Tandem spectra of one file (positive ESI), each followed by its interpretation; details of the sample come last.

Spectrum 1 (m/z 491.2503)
strong (>30%): 70.064 [C4H8N+] 263.139 [C14H19N2O3+]
medium (5-30%): 71.068 72.080 [C4H10N+] 86.096 [C5H12N+] 102.055 [C4H8NO2+] 116.071 [C5H10NO2+] 136.076 [C8H10NO+] 183.150 [C10H19N2O+] 201.124 [C9H17N2O3+] 211.144 [C11H19N2O2+] 229.119 [C10H17N2O4+] 264.143
weak (<5%): 84.044 [C4H6NO+] 120.081 [C8H10N+] 166.087 [C9H12NO2+] 212.147 261.124 [C14H17N2O3+]
Assignment: Composition C24H35N4O7+; not identified further. Likely class: Carboxylic acids and derivatives. Retention time: 8.1 min.

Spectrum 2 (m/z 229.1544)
strong (>30%): 70.065 [C4H8N+]
medium (5-30%): 116.071 [C5H10NO2+] 124.083 156.136 168.079 173.096 179.083 181.096 [C9H13N2O2+ loss of C2H8O] 184.071 211.073 229.157 [C11H21N2O3+ (precursor)]
weak (<5%): 53.044 181.800
Assignment: Composition C11H21N2O3+; not identified further. Likely class: Carboxylic acids and derivatives. Possibly formed in the source. Retention time: 8.3 min.

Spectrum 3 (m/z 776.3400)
strong (>30%): 70.064 [C4H8N+] 136.076 [C8H10NO+] 203.103 [C8H15N2O4+]
medium (5-30%): 84.044 86.096 [C5H12N+] 88.039 [C3H6NO2+] 197.128 [C10H17N2O2+] 204.105 225.124 [C11H17N2O3+] 340.150 366.166 383.193 411.187
weak (<5%): 137.080 198.132 412.191 546.254 574.249
Assignment: C35H50N7O13+; most likely C35H49N7O13 as [M+H]+. No structure assigned. Likely class: Polypeptides. Retention time: 8.3 min.
Possible structures for C35H49N7O13 [M+H]+ (probability): CC(C)CC(NC(=O)C1CCC(=O)N1)C(=O)NC(CC(=O)O)C(=O)NC(C)C(=O)NC(Cc1ccc(O)cc1)C(=O)N1CCCC1C(=O)NC(CO)C(=O)O (in silico): 13% | CCC(C)C(NC(=O)C1CCC(=O)N1)C(=O)NC(CC(=O)O)C(=O)NC(C)C(=O)NC(Cc1ccc(O)cc1)C(=O)N1CCCC1C(=O)NC(CO)C(=O)O (in silico): 5% | not listed: 82%

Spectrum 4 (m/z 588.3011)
strong (>30%): 70.064 [C4H8N+] 344.181 [C15H26N3O6+]
medium (5-30%): 72.079 86.096 [C5H12N+] 120.081 [C8H10N+] 199.108 [C9H15N2O3+] 217.134 [C13H17N2O+] 227.102 [C10H15N2O4+] 245.128 [C14H17N2O2+] 345.185 588.299 [C29H42N5O8+ (precursor)]
weak (<5%): 71.068 84.044 102.056 136.076 169.134 229.118 [C10H17N2O4+] 362.208
Assignment: C29H42N5O8+; most likely C29H41N5O8 as [M+H]+. No structure assigned. Likely class: Polypeptides. Retention time: 8.6 min.
Possible structures for C29H41N5O8 [M+H]+ (probability): CC(C)C(NC(=O)C(CCC(=O)O)NC(=O)C1CCCN1C(=O)C(Cc1ccccc1)NC(=O)C1CCCN1)C(=O)O (in silico): 17% | CC(C)C(NC(=O)C(CCC(=O)O)NC(=O)C1CCCN1C(=O)C1CCCN1C(=O)C(N)Cc1ccccc1)C(=O)O (in silico): 5% | not listed: 78%

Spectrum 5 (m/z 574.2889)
strong (>30%): 70.064 [C4H8N+] 183.150 [C10H19N2O+] 211.144 [C11H19N2O2+]
medium (5-30%): 72.081 [C4H10N+] 86.096 [C5H12N+] 104.054 [C4H10NS+] 171.077 [C7H11N2O3+] 219.079 229.155 [C11H21N2O3+] 247.075 328.222 330.204 [C15H28N3O5+]
weak (<5%): 56.049 [C3H6N+] 110.072 [C5H8N3+] 116.071 120.082 184.153 212.148
Assignment: C25H44N5O8S+; most likely C25H43N5O8S as [M+H]+. No structure assigned. Retention time: 8.6 min.

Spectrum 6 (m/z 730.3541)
strong (>30%): 70.065 [C4H8N+] 244.165 [C11H22N3O3+] 730.353 [C35H52N7O8S+ (precursor)]
medium (5-30%): 84.080 [C5H10N+] 129.102 [C6H13N2O+] 130.087 [C6H12NO2+] 147.113 [C6H15N2O2+] 167.081 [C8H11N2O2+] 217.133 [C13H17N2O+] 226.155 [C11H20N3O2+] 245.128 [C14H17N2O2+] 245.168 340.132 488.287
weak (<5%): 71.068 120.081 341.135 391.234
Assignment: C35H52N7O8S+; most likely C35H51N7O8S as [M+H]+. No structure assigned. Likely class: Carboxylic acids and derivatives. Retention time: 8.7 min.

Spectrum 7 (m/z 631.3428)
strong (>30%): 70.065 [C4H8N+] 127.087 [C6H11N2O+]
medium (5-30%): 71.068 86.096 [C5H12N+] 116.071 [C5H10NO2+] 120.081 [C8H10N+] 122.071 [C6H8N3+] 155.082 [C7H11N2O2+] 183.150 [C10H19N2O+] 211.145 [C11H19N2O2+] 330.202 [C15H28N3O5+] 631.340 [C31H47N6O8+ (precursor)]
weak (<5%): 150.067 233.149 284.140 [C16H18N3O2+] 331.202 [C19H27N2O3+] 399.203 512.288
Assignment: C31H47N6O8+; most likely C31H46N6O8 as [M+H]+. No structure assigned. Likely class: Polypeptides. Retention time: 8.8 min.

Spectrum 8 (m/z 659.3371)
strong (>30%): 70.064 [C4H8N+] 169.097 [C8H13N2O2+] 344.182 [C15H26N3O6+]
medium (5-30%): 98.061 [C5H8NO+] 120.081 [C8H10N+] 141.103 [C7H13N2O+] 199.107 [C9H15N2O3+] 227.103 [C10H15N2O4+] 316.167 [C17H22N3O3+] 345.188 491.251 [C24H35N4O7+] 659.337 [C32H47N6O9+ (precursor)]
weak (<5%): 72.081 217.132 229.118 [C10H17N2O4+] 245.129 247.129 542.259
Assignment: C32H47N6O9+; most likely C32H46N6O9 as [M+H]+. No structure assigned. Likely class: Carboxylic acids and derivatives. Retention time: 8.8 min.
Possible structures for C32H46N6O9 [M+H]+ (probability): CC(N)C(=O)N1CCCC1C(=O)NC(Cc1ccccc1)C(=O)N1CCCC1C(=O)NC(CCC(=O)O)C(=O)NC(C(=O)O)C(C)C (in silico): 24% | not listed: 76%

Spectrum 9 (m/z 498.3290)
strong (>30%): 70.064 [C4H8N+] 86.096 [C5H12N+]
medium (5-30%): 72.080 [C4H10N+] 110.071 [C5H8N3+] 116.071 [C5H10NO2+] 127.086 [C6H11N2O+] 129.102 [C6H13N2O+] 155.082 [C7H11N2O2+] 169.134 [C9H17N2O+] 197.128 [C10H17N2O2+] 226.154 254.150 [C12H20N3O3+] 268.166 [C13H22N3O3+] 328.224 [C16H30N3O4+] 339.241 385.245 [C18H33N4O5+]
weak (<5%): 84.043 244.131
Assignment: C24H44N5O6+; most likely C24H43N5O6 as [M+H]+. No structure assigned. Likely class: Polypeptides. Retention time: 8.9 min.

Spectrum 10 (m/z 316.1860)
strong (>30%): 70.065 [C4H8N+] 86.096 [C5H12N+] 155.081 [C7H11N2O2+]
medium (5-30%): 72.080 74.058 102.057 110.071 [C5H8N3+] 116.072 120.066 [C4H10NO3+] 120.080 [C8H10N+] 121.040 [C6H5N2O+] 122.071 [C6H8N3+] 132.046 166.062 [C7H8N3O2+] 167.066 [C4H11N2O5+] 171.112 [C8H15N2O2+] 215.143 284.138 [C13H20N2O5+•]
Assignment: C14H26N3O5+; most likely C14H25N3O5 as [M+H]+. No structure assigned. Retention time: 8.9 min.

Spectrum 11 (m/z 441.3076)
strong (>30%): 70.065 [C4H8N+] 86.096 [C5H12N+] 213.159 [C11H21N2O2+]
medium (5-30%): 72.080 [C4H10N+] 87.099 116.071 [C5H10NO2+] 133.061 [C4H9N2O3+] 183.149 [C10H19N2O+] 185.165 [C10H21N2O+] 229.154 [C11H21N2O3+]
weak (<5%): 69.070 84.044 [C4H6NO+] 143.119 [C7H15N2O+] 211.145 [C11H19N2O2+] 212.146 214.163 226.118 [C10H16N3O3+] 230.158
Assignment: C22H41N4O5+; most likely C22H40N4O5 as [M+H]+. No structure assigned. Likely class: Polypeptides. Retention time: 8.9 min.

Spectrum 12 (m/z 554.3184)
strong (>30%): 70.064 [C4H8N+] 229.154 [C11H21N2O3+] 326.207 [C16H28N3O4+]
medium (5-30%): 86.096 [C5H12N+] 200.139 [C9H18N3O2+] 201.124 [C9H17N2O3+] 228.134 [C10H18N3O3+] 327.211
weak (<5%): 69.069 71.068 98.061 116.071 126.055 141.102 155.118 195.113 229.118 230.159
Assignment: C26H44N5O8+; most likely C26H43N5O8 as [M+H]+. No structure assigned. Likely class: Polypeptides. Retention time: 8.9 min.
Possible structures for C26H43N5O8 [M+H]+ (probability): CCC(C)C(NC(=O)C1CCCN1C(=O)C1CCCN1C(=O)C(NC(=O)C(N)CC(=O)O)C(C)CC)C(=O)O (in silico): 11% | not listed: 89%

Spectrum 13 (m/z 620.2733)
strong (>30%): 70.064 [C4H8N+] 217.133 [C13H17N2O+] 245.128 [C14H17N2O2+]
medium (5-30%): 56.049 [C3H6N+] 84.043 102.055 [C4H8NO2+] 104.053 [C4H10NS+] 116.071 [C5H10NO2+] 120.081 [C8H10N+] 167.082 [C8H11N2O2+] 185.092 [C8H13N2O3+] 233.095 [C9H17N2O3S+] 246.132 261.090 263.139 [C14H19N2O3+] 360.192
weak (<5%): 218.136 340.133
Assignment: C29H42N5O8S+; most likely C29H41N5O8S as [M+H]+. No structure assigned. Likely class: Polypeptides. Retention time: 9.0 min.
Possible structures for C29H41N5O8S [M+H]+ (probability): CSCCC(NC(=O)C(N)CCC(=O)O)C(=O)N1CCCC1C(=O)NC(Cc1ccccc1)C(=O)N1CCCC1C(=O)O (in silico): 23% | not listed: 77%

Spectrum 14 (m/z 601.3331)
strong (>30%): 70.064 [C4H8N+] 127.087 [C6H11N2O+] 155.082 [C7H11N2O2+] 183.149 [C10H19N2O+] 211.144 [C11H19N2O2+] 300.192 [C14H26N3O4+]
medium (5-30%): 86.096 [C5H12N+] 120.081 [C8H10N+] 212.147 217.134 [C13H17N2O+] 245.128 284.141 [C16H18N3O2+] 301.195 302.150 [C16H20N3O3+] 399.202 [C21H27N4O4+] 512.287 [C27H38N5O5+ loss of C3H7NO2] 601.335 [C30H45N6O7+ (precursor)]
weak (<5%): 274.154
Assignment: C30H45N6O7+; most likely C30H44N6O7 as [M+H]+. No structure assigned. Likely class: Polypeptides. Retention time: 9.0 min.
Possible structures for C30H44N6O7 [M+H]+ (probability): CC(C)CC(NC(=O)C1CCCN1C(=O)C(Cc1ccccc1)NC(=O)C1CCCN1C(=O)CN)C(=O)NC(C)C(=O)O (in silico): 8% | CCC(C)C(NC(=O)C1CCCN1C(=O)C(Cc1ccccc1)NC(=O)C1CCCN1C(=O)CN)C(=O)NC(C)C(=O)O (in silico): 4% | not listed: 88%

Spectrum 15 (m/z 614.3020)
strong (>30%): 70.065 [C4H8N+] 84.044 [C4H6NO+] 86.096 [C5H12N+] 102.055 [C4H8NO2+] 197.129 [C10H17N2O2+] 243.133 [C11H19N2O4+] 259.092
medium (5-30%): 56.050 [C3H6N+] 72.081 [C4H10N+] 110.070 [C5H8N3+] 130.050 [C5H8NO3+] 132.102 [C6H14NO2+] 136.076 [C8H10NO+] 225.123 [C11H17N2O3+] 241.081 [C10H13N2O5+] 261.146 [C11H21N2O5+] 326.170 [C15H24N3O5+] 354.167 [C16H24N3O6+]
Assignment: C27H44N5O11+; most likely C27H43N5O11 as [M+H]+. No structure assigned. Likely class: Polypeptides. Retention time: 9.3 min.
Possible structures for C27H43N5O11 [M+H]+ (probability): CC(C)CC(NC(=O)C(CCC(=O)O)NC(=O)C(CCC(=O)O)NC(=O)C(CC(C)C)NC(=O)C1CCC(=O)N1)C(=O)O (in silico): 11% | CCC(C)C(NC(=O)C(CCC(=O)O)NC(=O)C(CCC(=O)O)NC(=O)C(NC(=O)C1CCC(=O)N1)C(C)CC)C(=O)O (in silico): 5% | not listed: 84%

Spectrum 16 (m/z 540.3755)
strong (>30%): 70.065 [C4H8N+] 86.096 [C5H12N+] 213.160 [C11H21N2O2+] 215.139 [C10H19N2O3+]
medium (5-30%): 72.080 [C4H10N+] 185.166 [C10H21N2O+] 216.144 328.223 [C16H30N3O4+]
weak (<5%): 71.069 84.044 87.099 98.060 116.071 120.081 169.133 214.162 229.156 244.129
Assignment: C27H50N5O6+; most likely C27H49N5O6 as [M+H]+. No structure assigned. Likely class: Polypeptides. Retention time: 9.6 min.

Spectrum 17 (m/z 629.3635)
strong (>30%): 70.064 [C4H8N+] 328.223 [C16H30N3O4+]
medium (5-30%): 71.068 72.080 [C4H10N+] 86.096 [C5H12N+] 120.081 [C8H10N+] 127.087 [C6H11N2O+] 155.082 [C7H11N2O2+] 183.149 [C10H19N2O+] 211.144 [C11H19N2O2+] 229.155 [C11H21N2O3+] 284.139 [C16H18N3O2+] 302.150 [C16H20N3O3+] 329.226 512.285 [C27H38N5O5+] 629.365 [C32H49N6O7+ (precursor)]
weak (<5%): 217.133 399.205
Assignment: C32H49N6O7+; most likely C32H48N6O7 as [M+H]+. No structure assigned. Likely class: Polypeptides. Retention time: 9.7 min.
Possible structures for C32H48N6O7 [M+H]+ (probability): CCC(C)C(NC(=O)C1CCCN1C(=O)C(Cc1ccccc1)NC(=O)C1CCCN1C(=O)CN)C(=O)NC(C(=O)O)C(C)C: 44% | CC(C)CC(NC(=O)C1CCCN1C(=O)C(Cc1ccccc1)NC(=O)C1CCCN1C(=O)CN)C(=O)NC(C(=O)O)C(C)C (in silico): 7% | not listed: 49%

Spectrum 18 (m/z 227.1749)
strong (>30%): 86.096 [C5H12N+] 154.158 [C10H20N+ loss of C2H3NO2]
medium (5-30%): 69.069 [C5H9+] 72.044 [C3H6NO+] 87.100 114.091 [C6H12NO+] 182.154 [C11H20NO+ loss of CH3NO] 199.180 [C11H23N2O+ loss of CO] 227.175 [C12H23N2O2+ (precursor)]
weak (<5%): 70.064 71.085 98.096 [C6H12N+] 113.032 155.161 171.116
Assignment: Composition C12H23N2O2+; not identified further. Likely class: Carboxylic acids and derivatives. Retention time: 9.8 min.

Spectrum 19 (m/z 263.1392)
strong (>30%): 86.096 [C5H12N+] 104.059 120.081 [C8H10N+] 121.085 [C5H13O3+]
medium (5-30%): 73.048 87.098 91.056 113.062 114.035 115.098 119.070 [C5H11O3+] 122.089 130.063 132.081 [C9H10N+] 145.090 154.064 [C11H8N+] 170.106 250.115
Assignment: Composition C14H19N2O3+; not identified further. Likely class: Carboxylic acids and derivatives. Retention time: 10.1 min.

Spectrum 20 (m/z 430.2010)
strong (>30%): 70.065 [C4H8N+]
medium (5-30%): 61.010 [C2H5S+] 71.066 104.053 [C4H10NS+] 174.058 [C7H12NO2S+] 229.154 [C11H21N2O3+]
weak (<5%): 56.048 72.081 [C4H10N+] 113.058 183.150 187.090 193.145 202.053 [C8H12NO3S+] 217.136 285.133 292.039 382.194 413.253
Assignment: C19H32N3O6S+; most likely C19H31N3O6S as [M+H]+. No structure assigned. Retention time: 10.4 min.

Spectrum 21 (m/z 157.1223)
strong (>30%): 55.053 [C4H7+] 69.069 [C5H9+ loss of C4H8O2] 97.101 [C7H13+ loss of C2H4O2]
medium (5-30%): 69.033 [C4H5O+ loss of C5H12O] 72.986 79.020 97.065 [C6H9O+ loss of C3H8O] 98.105 111.117 [C8H15+ loss of CH2O2] 116.977 121.102 [C9H13+ loss of 2 H2O]
weak (<5%): 59.049 [C3H7O+ loss of C6H10O] 70.072 73.065 93.069 95.085 115.112 139.113
Assignment: C9H17O2+; most likely C9H16O2 as [M+H]+. No structure assigned. Likely class: Lactones. Retention time: 11.1 min.

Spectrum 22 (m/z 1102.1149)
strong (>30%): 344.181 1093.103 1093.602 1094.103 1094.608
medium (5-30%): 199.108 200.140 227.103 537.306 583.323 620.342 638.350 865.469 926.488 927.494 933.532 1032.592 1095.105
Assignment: No annotation. Retention time: 11.1 min.

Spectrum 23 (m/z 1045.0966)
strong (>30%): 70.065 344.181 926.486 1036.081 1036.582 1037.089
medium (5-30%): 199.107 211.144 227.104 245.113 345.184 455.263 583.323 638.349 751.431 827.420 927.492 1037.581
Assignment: No confident match or formula. Retention time: 11.2 min.

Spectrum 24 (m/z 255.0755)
strong (>30%): 154.065 [C11H8N+] 209.071 [C13H9N2O+ loss of CH2O2]
medium (5-30%): 78.032 105.971 127.054 [C10H7+] 128.049 [C9H6N+] 138.964 140.052 142.053 [C9H6N2+•] 152.050 [C11H6N+] 155.063 181.074 182.059 182.078 198.090 227.080 228.087 237.064
Assignment: C14H11N2O3+; most likely C14H10N2O3 as [M+H]+. No structure assigned. Retention time: 11.7 min.

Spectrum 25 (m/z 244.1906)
strong (>30%): 55.018 [C3H3O+] 55.054 [C4H7+] 57.070 [C4H9+] 69.069 81.068 83.085 [C6H11+] 95.086 [C7H11+] 97.066 [C6H9O+] 97.101 [C7H13+] 100.075 [C5H10NO+] 111.081 [C7H11O+] 121.102 [C9H13+] 124.113 [C8H14N+] 163.149 [C12H19+ loss of CH7NO3] 180.176 181.160 [C12H21O+ loss of CH5NO2] 182.160 208.170 [C13H22NO+ loss of 2 H2O]
Assignment: C13H26NO3+; most likely C13H25NO3 as [M+H]+. No structure assigned. Likely class: Fatty Acyls. Retention time: 11.7 min.
Possible structures for C13H25NO3 [M+H]+ (probability): 13-amino-13-oxotridecanoic acid, NC(=O)CCCCCCCCCCCC(=O)O (in silico): 14% | not listed: 86%

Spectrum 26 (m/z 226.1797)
strong (>30%): 55.054 [C4H7+] 57.069 [C4H9+] 67.053 [C5H7+] 69.070 [C5H9+] 79.053 81.070 [C6H9+] 83.085 [C6H11+] 93.070 [C7H9+] 95.085 [C7H11+] 97.101 [C7H13+] 107.085 [C8H11+] 121.101 [C9H13+] 173.131 180.175 [C12H22N+ loss of CH2O2]
medium (5-30%): 96.087 124.112 [C8H14N+] 138.130 163.149 [C12H19+ loss of CH5NO2]
Assignment: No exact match. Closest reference: FA 13:1;O2 ([M+H-H2O]+ 227.1642), shifted by -0.9840 (+HN -O). Ion formula C13H24NO2+. The link is tentative. Retention time: 11.7 min.

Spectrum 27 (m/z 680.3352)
strong (>30%): 70.065 [C4H8N+] 214.061 327.144 355.142 [C18H19N4O4+]
medium (5-30%): 69.068 110.074 116.072 133.087 157.064 183.149 [C10H19N2O+] 186.067 197.107 [C13H13N2+] 211.143 [C9H17N5O+•] 229.156 [C9H18FN6+] 326.205 328.147 356.144 475.252
Assignment: Best formula C38H42FN7O4 as [M+H]+; not identified further. Retention time: 11.8 min.

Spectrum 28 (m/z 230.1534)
strong (>30%): 230.154 [C15H20NO+ (precursor)]
medium (5-30%): 130.064 159.069 [C10H9NO+•] 172.076 [C11H10NO+ loss of C4H10]
weak (<5%): 57.069 [C4H9+] 86.096 [C5H12N+] 101.000 106.037 117.070 [C9H9+] 120.044 [C7H6NO+] 131.070 144.043 144.082 [C10H10N+ loss of C5H10O] 158.060 [C10H8NO+ loss of C5H12] 160.071 173.084 191.040 212.107
Assignment: C15H20NO+; most likely C15H19NO as [M+H]+. No structure assigned. Likely class: Quinolines and derivatives. Retention time: 11.9 min.
Possible structures for C15H19NO [M+H]+ (probability): 2-hexyl-1H-quinolin-4-one, CCCCCCc1cc(=O)c2ccccc2[nH]1 (in silico): 19% | 2-(2,3-dimethylbutyl)quinoline-4-one, CC(C)C(C)Cc1cc(=O)c2ccccc2[nH]1: 5% | 2-(4-methylpentan-2-yl)-1H-quinolin-4-one, CC(C)CC(C)c1cc(=O)c2ccccc2[nH]1: 4% | not listed: 72%

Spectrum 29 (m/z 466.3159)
strong (>30%): 337.249 412.285 [C26H38NO3+ loss of 3 H2O]
medium (5-30%): 81.070 [C6H9+] 91.053 [C7H7+] 95.086 [C7H11+] 118.077 119.087 155.085 158.081 [C7H12NO3+] 159.117 [C12H15+] 186.135 199.149 [C15H19+] 209.130 209.143 212.128 [C11H18NO3+] 319.235 413.285 430.295 [C26H40NO4+ loss of 2 H2O]
Assignment: Composition C26H44NO6+; not identified further. Likely class: Steroids and steroid derivatives. Retention time: 12.1 min.

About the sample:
Sample origin: Pseudomonas aeruginosa
Mass spectrometer: timsTOF Pro
Sample metadata: strain: isolate MHH17767; extract: methanol; method: reversed-phase C18 LC-MS, ESI positive, timsTOF Pro; time: grown to OD600 about 2; material: bacterial cell pellet; medium: LB medium
Study: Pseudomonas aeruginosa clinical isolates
